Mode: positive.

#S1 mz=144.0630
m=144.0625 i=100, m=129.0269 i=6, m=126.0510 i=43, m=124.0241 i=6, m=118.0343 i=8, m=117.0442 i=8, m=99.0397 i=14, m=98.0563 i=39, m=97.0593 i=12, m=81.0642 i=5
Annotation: Composition C4H11NNaO3+; not identified further. Observed at 30 s.
Peaks:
- m/z 98.0563 C3H9NNaO+ loss of CH2O2
- m/z 99.0397 C3H8NaO2+ loss of CH3NO
- m/z 126.0510 C4H9NNaO2+ loss of H2O
- m/z 144.0625 precursor

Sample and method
Source: Homo sapiens
Instrument: maXis
Study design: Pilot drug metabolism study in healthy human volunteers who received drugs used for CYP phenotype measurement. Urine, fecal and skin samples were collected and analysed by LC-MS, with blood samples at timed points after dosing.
Clinical group: healthy
Material: skin
Data set: DrugMetabolism
Keywords: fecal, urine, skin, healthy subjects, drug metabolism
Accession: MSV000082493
